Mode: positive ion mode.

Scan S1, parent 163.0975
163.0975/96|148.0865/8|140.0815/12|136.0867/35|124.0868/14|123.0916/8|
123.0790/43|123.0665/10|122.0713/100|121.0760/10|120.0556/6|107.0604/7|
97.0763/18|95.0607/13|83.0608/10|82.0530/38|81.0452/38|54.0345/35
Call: Composition C8H11N4+; not identified further. (p = 1.00). RT 493 s.
Fragment ions: 163.0975 precursor; 136.0867 C7H10N3+; 124.0868 C6H10N3+; 123.0916 C7H11N2+; 123.0790 C6H9N3+•; 123.0665 C5H7N4+; 122.0713 C6H8N3+; 121.0760 C7H9N2+; 120.0556 C6H6N3+; 107.0604 C6H7N2+; 97.0763 C5H9N2+; 95.0607 C5H7N2+; 83.0608 C4H7N2+; 81.0452 C4H5N2+; 54.0345 C3H4N+

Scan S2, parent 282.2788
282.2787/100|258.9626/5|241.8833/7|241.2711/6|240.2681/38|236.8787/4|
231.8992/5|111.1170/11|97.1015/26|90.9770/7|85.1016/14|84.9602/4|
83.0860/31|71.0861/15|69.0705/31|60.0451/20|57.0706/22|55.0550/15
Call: Composition C18H36NO+; not identified further. (p = 1.00). RT 504 s.
Fragment ions: 282.2787 precursor; 240.2681 C16H34N+; 111.1170 C8H15+; 97.1015 C7H13+; 85.1016 C6H13+; 83.0860 C6H11+; 71.0861 C5H11+; 69.0705 C5H9+; 60.0451 C2H6NO+; 57.0706 C4H9+; 55.0550 C4H7+
Chance of each structure: 0.44 N-[(E)-hexadec-2-enyl]acetamide, CCCCCCCCCCCCCC=CCNC(C)=O as [M+H]+; 0.08 N-[(2S,3R)-3-hydroxyhexadecan-2-yl]acetamide, CCCCCCCCCCCCCC(O)C(C)NC(C)=O as [M+H-H2O]+; 0.48 other

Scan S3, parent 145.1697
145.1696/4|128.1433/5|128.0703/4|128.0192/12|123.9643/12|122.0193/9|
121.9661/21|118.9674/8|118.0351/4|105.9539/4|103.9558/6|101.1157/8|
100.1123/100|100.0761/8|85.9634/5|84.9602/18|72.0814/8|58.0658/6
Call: Likely formula C8H20N2 ([M+H]+, ion C8H21N2+). Class: Organonitrogen compounds. (p = 0.91). RT 591 s.
Fragment ions: 145.1696 precursor; 128.1433 C8H18N+; 100.1123 C6H14N+; 72.0814 C4H10N+; 58.0658 C3H8N+
Chance of each structure for C8H20N2 [M+H]+: 0.17 N,N'-diethylbutane-1,4-diamine, CCNCCCCNCC; 0.83 other

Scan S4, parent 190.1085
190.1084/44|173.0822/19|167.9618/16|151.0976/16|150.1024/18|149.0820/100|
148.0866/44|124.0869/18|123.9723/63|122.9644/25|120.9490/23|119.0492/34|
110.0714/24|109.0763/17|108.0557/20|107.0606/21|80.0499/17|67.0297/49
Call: Composition C9H12N5+; not identified further. (p = 0.95). RT 493 s.
Fragment ions: 190.1084 precursor; 173.0822 C9H9N4+; 151.0976 C7H11N4+; 150.1024 C8H12N3+; 149.0820 C7H9N4+; 148.0866 C8H10N3+; 124.0869 C6H10N3+; 110.0714 C5H8N3+; 109.0763 C6H9N2+; 108.0557 C5H6N3+; 107.0606 C6H7N2+; 80.0499 C5H6N+; 67.0297 C3H3N2+

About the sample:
Source: Homo sapiens
MS platform: Q Exactive
This injection: material: blood plasma
Data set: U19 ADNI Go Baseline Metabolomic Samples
Tags: plasma
